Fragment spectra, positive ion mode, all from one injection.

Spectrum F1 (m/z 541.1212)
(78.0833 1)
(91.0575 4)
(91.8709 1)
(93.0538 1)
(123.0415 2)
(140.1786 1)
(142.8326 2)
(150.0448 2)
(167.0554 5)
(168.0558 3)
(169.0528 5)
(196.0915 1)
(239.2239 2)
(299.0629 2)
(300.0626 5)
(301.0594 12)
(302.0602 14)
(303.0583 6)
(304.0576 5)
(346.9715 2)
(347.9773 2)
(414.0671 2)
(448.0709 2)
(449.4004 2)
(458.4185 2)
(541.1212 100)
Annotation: Not annotated. Eluted at 12.1 min.

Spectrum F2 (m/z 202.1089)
(79.0294 11) <C4H3N2+>
(93.0449 10) <C5H5N2+>
(95.0605 2)
(119.0604 3)
(120.0558 23) <C6H6N3+ (loss of C4H6N2)>
(121.0638 5)
(134.0714 6) <C7H8N3+ (loss of C3H4N2)>
(138.0665 3)
(150.0669 3)
(161.0824 100) <C8H9N4+ (loss of C2H3N)>
(162.0902 4)
(175.0979 4) <C9H11N4+ (loss of HCN)>
(179.0929 17)
(202.1091 38) <C10H12N5+ (precursor)>
Annotation: Composition C10H12N5+; not identified further. Confidence 0.99. Eluted at 11.9 min.

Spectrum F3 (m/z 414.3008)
(81.0701 8) <C6H9+>
(83.0857 7) <C6H11+>
(91.0544 2)
(95.0492 5) <C6H7O+>
(95.0856 18) <C7H11+>
(97.1013 5) <C7H13+>
(105.0336 100) <C7H5O+>
(105.0699 2)
(109.0651 3)
(109.1013 13) <C8H13+>
(111.0803 3)
(119.0855 4)
(121.1013 2)
(133.1012 6) <C10H13+>
(135.1171 2)
(137.0961 3)
(147.1167 4)
(149.1327 2)
(151.1483 3)
(169.1015 2)
(175.1483 27) <C13H19+>
(187.1119 45) <C13H15O+>
(193.1590 18) <C13H21O+>
(211.1693 8) <C13H23O2+>
(228.1962 33) <C13H26NO2+>
Annotation: Composition C26H40NO3+; not identified further. Confidence 0.99. Eluted at 11.6 min.

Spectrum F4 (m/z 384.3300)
(79.0545 11) <C6H7+>
(81.0701 100) <C6H9+>
(83.0859 50) <C6H11+>
(91.0545 10) <C7H7+>
(93.0701 19) <C7H9+>
(95.0856 85) <C7H11+>
(97.1013 49) <C7H13+>
(100.0759 19) <C5H10NO+>
(105.0699 10) <C8H9+>
(107.0857 17) <C8H11+>
(109.1013 72) <C8H13+>
(111.0806 11) <C7H11O+>
(111.1168 23) <C8H15+>
(114.0915 14) <C6H12NO+>
(119.0858 18) <C9H11+>
(121.1015 35) <C9H13+>
(123.1170 35) <C9H15+>
(125.0963 8) <C8H13O+>
(128.1073 12) <C7H14NO+>
(133.1011 21) <C10H13+>
(135.1170 37) <C10H15+>
(137.1326 16) <C10H17+>
(142.1223 8) <C8H16NO+>
(147.1165 27) <C11H15+>
(149.1328 18) <C11H17+>
(161.1329 18) <C12H17+>
(163.1493 9)
(165.1642 9) <C12H21+>
(175.1489 16) <C13H19+>
(212.2003 8) <C13H26NO+>
(219.2117 13) <C16H27+>
(301.2892 50) <C22H37+ (loss of CH9NOS)>
(319.3002 100) <C22H39O+ (loss of CH7NS)>
(336.3263 43) <C22H42NO+ (loss of CH4S)>
(367.3043 19) <C23H43OS+ (loss of NH3)>
(384.3313 42) <C23H46NOS+ (precursor)>
Annotation: Likely formula C23H45NOS ([M+H]+, ion C23H46NOS+). Confidence 0.85. Eluted at 12.0 min.

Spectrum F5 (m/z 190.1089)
(80.0498 13) <C5H6N+>
(81.0451 5) <C4H5N2+>
(85.0399 7)
(87.9772 5)
(95.0601 3)
(104.0084 8)
(107.0607 10) <C6H7N2+ (loss of C3H5N3)>
(107.9671 3)
(108.0558 16) <C5H6N3+ (loss of C4H6N2)>
(108.0637 5)
(110.0714 3)
(111.0796 2)
(122.0712 10) <C6H8N3+ (loss of C3H4N2)>
(123.9640 2)
(124.0869 12) <C6H10N3+ (loss of C3H2N2)>
(125.9802 3)
(132.0558 3)
(147.0667 2)
(148.0745 7)
(148.0871 13) <C8H10N3+ (loss of CH2N2)>
(148.9960 4)
(149.0235 12)
(149.0821 100) <C7H9N4+ (loss of C2H3N)>
(150.0901 7)
(163.0982 5) <C8H11N4+ (loss of HCN)>
(167.0070 6)
(173.0820 12) <C9H9N4+ (loss of NH3)>
(173.1069 2)
(190.1097 43) <C9H12N5+ (precursor)>
Annotation: Composition C9H12N5+; not identified further. Confidence 0.99. Eluted at 12.2 min.

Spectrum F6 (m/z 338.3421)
(81.0703 40) <C6H9+>
(83.0857 68) <C6H11+>
(85.1013 19) <C6H13+>
(86.0602 7) <C4H8NO+>
(93.0701 21) <C7H9+>
(95.0857 48) <C7H11+>
(97.0648 13) <C6H9O+>
(97.1013 53) <C7H13+>
(100.0759 20) <C5H10NO+>
(107.0856 24) <C8H11+>
(109.1013 30) <C8H13+>
(111.0805 25) <C7H11O+>
(111.1171 38) <C8H15+>
(114.0914 24) <C6H12NO+>
(121.1012 32) <C9H13+>
(123.1167 17) <C9H15+>
(125.0957 10) <C8H13O+>
(125.1325 10) <C9H17+>
(128.1073 16) <C7H14NO+>
(135.1169 29) <C10H15+>
(137.1328 8) <C10H17+>
(139.1120 10) <C9H15O+>
(142.1228 10) <C8H16NO+>
(149.1330 30) <C11H17+>
(151.1480 8) <C11H19+>
(153.1279 6) <C10H17O+>
(156.1387 6) <C9H18NO+>
(163.1481 17) <C12H19+>
(165.1644 7) <C12H21+>
(177.1637 13) <C13H21+>
(219.2104 7)
(233.2257 6)
(299.0627 16)
(303.3048 32) <C22H39+ (loss of H2O + NH3)>
(321.3160 38) <C22H41O+ (loss of NH3)>
(338.3420 100) <C22H44NO+ (precursor)>
Annotation: Composition C22H44NO+; not identified further. Confidence 1.00. Eluted at 11.5 min.

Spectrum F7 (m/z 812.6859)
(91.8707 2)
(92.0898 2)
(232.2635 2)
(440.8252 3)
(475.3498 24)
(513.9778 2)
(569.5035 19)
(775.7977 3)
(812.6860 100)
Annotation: No annotation. Eluted at 12.0 min.

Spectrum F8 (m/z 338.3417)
(79.0545 7) <C6H7+>
(81.0701 41) <C6H9+>
(83.0857 65) <C6H11+>
(85.1013 17) <C6H13+>
(86.0601 9) <C4H8NO+>
(93.0699 17) <C7H9+>
(95.0856 44) <C7H11+>
(97.0649 18) <C6H9O+>
(97.1012 65) <C7H13+>
(100.0757 22) <C5H10NO+>
(107.0856 18) <C8H11+>
(109.1013 32) <C8H13+>
(111.0805 18) <C7H11O+>
(111.1169 32) <C8H15+>
(114.0914 21) <C6H12NO+>
(121.1012 29) <C9H13+>
(123.1169 16) <C9H15+>
(125.0962 14) <C8H13O+>
(125.1326 9) <C9H17+>
(128.1071 14) <C7H14NO+>
(135.1169 33) <C10H15+>
(137.1325 8) <C10H17+>
(139.1118 11) <C9H15O+>
(142.1228 8) <C8H16NO+>
(149.1325 27) <C11H17+>
(151.1482 4) <C11H19+>
(153.1275 6) <C10H17O+>
(156.1385 5) <C9H18NO+>
(163.1483 14) <C12H19+>
(170.1541 5) <C10H20NO+>
(177.1639 7) <C13H21+>
(191.1794 5)
(247.2425 4)
(303.3048 41) <C22H39+ (loss of H2O + NH3)>
(321.3153 45) <C22H41O+ (loss of NH3)>
(338.3419 100) <C22H44NO+ (precursor)>
Annotation: Composition C22H44NO+; not identified further. Class: Fatty Acyls. Possibly formed in the source. Confidence 1.00. Eluted at 12.6 min.

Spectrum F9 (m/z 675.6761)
(81.0701 16) <C6H9+>
(83.0857 25) <C6H11+>
(85.1013 6) <C6H13+>
(86.0601 4) <C4H8NO+>
(93.0700 7) <C7H9+>
(95.0856 19) <C7H11+>
(97.0649 8) <C6H9O+>
(97.1013 25) <C7H13+>
(100.0758 8) <C5H10NO+>
(107.0856 8) <C8H11+>
(109.1012 15) <C8H13+>
(111.0806 7) <C7H11O+>
(111.1169 14) <C8H15+>
(114.0914 10) <C6H12NO+>
(121.1013 12) <C9H13+>
(123.1169 8) <C9H15+>
(125.0962 5) <C8H13O+>
(125.1325 6) <C9H17+>
(128.1071 6) <C7H14NO+>
(135.1169 15) <C10H15+>
(137.1324 3)
(139.1118 5) <C9H15O+>
(142.1229 4)
(149.1326 11) <C11H17+>
(153.1277 3)
(163.1484 7) <C12H19+>
(167.1432 2)
(170.1541 3)
(177.1640 4)
(184.1695 3)
(198.1850 3)
(205.1950 3)
(226.2171 3)
(303.3048 20) <C22H39+>
(321.3156 31) <C22H41O+>
(338.3420 100) <C22H44NO+>
Annotation: Composition C44H87N2O2+; not identified further. Confidence 0.99. Eluted at 12.5 min.

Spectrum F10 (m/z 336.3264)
(79.0544 12) <C6H7+>
(81.0701 90) <C6H9+>
(83.0857 64) <C6H11+>
(85.1012 9) <C6H13+>
(86.0602 7) <C4H8NO+>
(91.0543 13) <C7H7+>
(93.0700 22) <C7H9+>
(95.0856 100) <C7H11+>
(97.0648 13) <C6H9O+>
(97.1013 55) <C7H13+>
(100.0759 14) <C5H10NO+>
(105.0700 14) <C8H9+>
(107.0856 24) <C8H11+>
(109.1013 66) <C8H13+>
(111.0805 13) <C7H11O+>
(111.1169 18) <C8H15+>
(114.0915 16) <C6H12NO+>
(119.0856 18) <C9H11+>
(121.1013 36) <C9H13+>
(123.1168 31) <C9H15+>
(125.0963 9) <C8H13O+>
(128.1070 10) <C7H14NO+>
(133.1012 25) <C10H13+>
(135.1169 27) <C10H15+>
(137.1326 15) <C10H17+>
(147.1169 19) <C11H15+>
(149.1326 17) <C11H17+>
(151.1480 11) <C11H19+>
(161.1326 18) <C12H17+>
(163.1482 10) <C12H19+>
(175.1482 13) <C13H19+>
(189.1637 7)
(205.1952 7) <C15H25+>
(301.2894 39) <C22H37+ (loss of H2O + NH3)>
(319.2999 75) <C22H39O+ (loss of NH3)>
(336.3262 34) <C22H42NO+ (precursor)>
Annotation: Likely formula C22H41NO ([M+H]+, ion C22H42NO+). Confidence 0.95. Eluted at 11.8 min.

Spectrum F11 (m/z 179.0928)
(81.0449 4) <C4H5N2+ (loss of C4H6N2O)>
(83.0603 2)
(95.0605 25) <C5H7N2+ (loss of C3H4N2O)>
(96.0557 6) <C4H6N3+ (loss of C4H5NO)>
(97.0398 7) <C4H5N2O+ (loss of C4H6N2)>
(97.0762 4) <C5H9N2+ (loss of C3H2N2O)>
(110.0714 5) <C5H8N3+ (loss of C3H3NO)>
(111.0554 3)
(111.0918 3)
(120.0559 6) <C6H6N3+ (loss of C2H5NO)>
(121.0761 3)
(122.0712 2)
(124.0872 3)
(136.0872 6) <C7H10N3+ (loss of HNCO)>
(137.0823 100) <C6H9N4+ (loss of C2H2O)>
(137.1066 3)
(138.0663 7) <C6H8N3O+ (loss of C2H3N)>
(138.1025 8)
(161.0827 4)
(162.1025 6)
(179.0932 24) <C8H11N4O+ (precursor)>
Annotation: Composition C8H11N4O+; not identified further. Confidence 0.96. Eluted at 12.0 min.

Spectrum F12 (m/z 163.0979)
(81.0450 28) <C4H5N2+ (loss of C4H6N2)>
(82.0528 24)
(95.0605 11) <C5H7N2+ (loss of C3H4N2)>
(97.0762 12) <C5H9N2+ (loss of C3H2N2)>
(98.0715 3)
(105.0336 8)
(120.0558 2)
(121.0761 4)
(122.0715 100) <C6H8N3+ (loss of C2H3N)>
(123.0792 22) <C6H9N3+•>
(136.0871 42) <C7H10N3+ (loss of HCN)>
(140.0820 15)
(163.0980 91) <C8H11N4+ (precursor)>
Annotation: Composition C8H11N4+; not identified further. Confidence 1.00. Eluted at 11.9 min.

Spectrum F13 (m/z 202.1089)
(79.0294 10) <C4H3N2+>
(93.0449 9) <C5H5N2+>
(95.0603 2)
(107.0603 2)
(119.0605 2)
(120.0557 26) <C6H6N3+ (loss of C4H6N2)>
(121.0637 6)
(134.0714 7) <C7H8N3+ (loss of C3H4N2)>
(136.0873 2)
(138.0660 3)
(161.0824 100) <C8H9N4+ (loss of C2H3N)>
(162.0901 4)
(175.0981 5) <C9H11N4+ (loss of HCN)>
(179.0929 18)
(202.1089 33) <C10H12N5+ (precursor)>
Annotation: Composition C10H12N5+; not identified further. Confidence 0.99. Eluted at 11.5 min.

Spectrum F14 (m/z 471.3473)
(95.0861 4) <C7H11+>
(109.1014 6) <C8H13+>
(149.0239 5) <C8H5O3+>
(195.1381 6) <C12H19O2+>
(210.1686 3)
(226.2174 6)
(297.1851 8) <C20H25O2+>
(299.2018 3)
(327.1957 4) <C21H27O3+>
(353.2480 71) <C24H33O2+>
(353.2886 6)
(385.3930 3)
(398.9424 4)
(439.3213 100) <C29H43O3+ (loss of CH4O)>
(453.7722 3)
(471.3417 15) <C30H47O4+ (precursor)>
Annotation: Composition C30H47O4+; not identified further. Confidence 1.00. Eluted at 11.8 min.

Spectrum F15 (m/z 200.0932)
(77.0136 3)
(81.0703 3)
(88.0761 2)
(91.0290 2)
(95.0855 4)
(105.0451 3)
(107.0606 2)
(109.0398 30)
(118.0402 64) <C6H4N3+ (loss of C4H6N2)>
(120.0559 5) <C6H6N3+ (loss of C4H4N2)>
(122.0715 5) <C6H8N3+ (loss of C4H2N2)>
(132.0559 11) <C7H6N3+ (loss of C3H4N2)>
(133.0636 18) <C7H7N3+•>
(136.0508 93)
(146.0717 3)
(150.0665 3)
(159.0668 100) <C8H7N4+ (loss of C2H3N)>
(160.0746 67) <C8H8N4+•>
(173.0823 11) <C9H9N4+ (loss of HCN)>
(177.0778 6)
(200.0934 67) <C10H10N5+ (precursor)>
Annotation: Composition C10H10N5+; not identified further. Confidence 0.93. Eluted at 11.7 min.

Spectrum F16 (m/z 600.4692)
(83.0858 3)
(85.1014 18) <C6H13+>
(87.0443 5) <C4H7O2+>
(89.0599 100) <C4H9O2+>
(97.1013 4) <C7H13+>
(111.1166 4)
(117.0911 7) <C6H13O2+>
(133.0860 51) <C6H13O3+>
(141.0676 3)
(177.1129 15) <C8H17O4+>
(232.7647 3)
(257.2482 6) <C16H33O2+>
(301.2748 5) <C18H37O3+>
(415.2534 4)
(518.3735 10)
(583.4452 7)
Annotation: Composition C30H66NO10+; not identified further. Confidence 1.00. Eluted at 11.7 min.

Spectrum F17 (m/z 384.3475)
(81.0701 22) <C6H9+>
(83.0858 28) <C6H11+>
(85.1013 8) <C6H13+>
(86.0604 5) <C4H8NO+>
(93.0699 8) <C7H9+>
(95.0856 25) <C7H11+>
(97.0646 10) <C6H9O+>
(97.1013 33) <C7H13+>
(100.0758 9) <C5H10NO+>
(107.0854 8) <C8H11+>
(109.1013 18) <C8H13+>
(111.0807 8) <C7H11O+>
(111.1169 14) <C8H15+>
(114.0914 18) <C6H12NO+>
(121.1013 18) <C9H13+>
(123.1171 9) <C9H15+>
(125.0962 7) <C8H13O+>
(125.1327 6) <C9H17+>
(128.1071 8) <C7H14NO+>
(135.1172 18) <C10H15+>
(137.1328 3)
(139.1118 7) <C9H15O+>
(142.1228 4)
(149.1328 13) <C11H17+>
(153.1279 3)
(163.1487 8) <C12H19+>
(170.1543 3)
(177.1639 5) <C13H21+>
(198.1856 3)
(205.1954 4)
(233.2278 3)
(240.2325 6) <C15H30NO+>
(256.2276 3)
(303.3046 27) <C22H39+ (loss of CH7NO3)>
(321.3158 34) <C22H41O+ (loss of CH5NO2)>
(338.3422 100) <C22H44NO+ (loss of CH2O2)>
Annotation: Likely formula C23H45NO3 ([M+H]+, ion C23H46NO3+). Confidence 0.98. Eluted at 11.5 min.
Candidates for C23H45NO3 [M+H]+, with the chance of each: 23-amino-23-oxotricosanoic acid, NC(=O)CCCCCCCCCCCCCCCCCCCCCC(=O)O 0.14; none of these 0.86

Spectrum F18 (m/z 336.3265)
(79.0546 10) <C6H7+>
(81.0701 84) <C6H9+>
(83.0858 60) <C6H11+>
(86.0602 8) <C4H8NO+>
(90.9767 14)
(91.0544 13) <C7H7+>
(93.0701 24) <C7H9+>
(95.0856 100) <C7H11+>
(97.0651 12) <C6H9O+>
(97.1013 33) <C7H13+>
(100.0758 15) <C5H10NO+>
(105.0702 12) <C8H9+>
(107.0858 17) <C8H11+>
(109.1013 58) <C8H13+>
(111.0807 9) <C7H11O+>
(111.1170 15) <C8H15+>
(114.0915 14) <C6H12NO+>
(119.0857 17) <C9H11+>
(121.1011 31) <C9H13+>
(123.1171 22) <C9H15+>
(125.0959 7) <C8H13O+>
(128.1073 8) <C7H14NO+>
(133.1014 29) <C10H13+>
(135.1168 23) <C10H15+>
(137.1327 14) <C10H17+>
(147.1168 17) <C11H15+>
(149.1329 15) <C11H17+>
(151.1480 9) <C11H19+>
(161.1327 20) <C12H17+>
(163.1488 7) <C12H19+>
(175.1488 12) <C13H19+>
(219.2111 7) <C16H27+>
(280.1914 13)
(301.2897 33) <C22H37+ (loss of H2O + NH3)>
(319.3000 62) <C22H39O+ (loss of NH3)>
(336.3259 27) <C22H42NO+ (precursor)>
Annotation: Likely formula C22H41NO ([M+H]+, ion C22H42NO+). Confidence 0.95. Eluted at 12.3 min.

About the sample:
Source given for the study: environmental samples
Acquired on: Q Exactive
Preparation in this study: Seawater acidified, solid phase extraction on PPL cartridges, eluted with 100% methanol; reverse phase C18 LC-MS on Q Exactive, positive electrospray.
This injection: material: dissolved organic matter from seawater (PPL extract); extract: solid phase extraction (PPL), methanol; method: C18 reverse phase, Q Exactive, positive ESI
Dataset: Lab ETNP 2017 and 2018
Tags: DOM, marine metabolomes
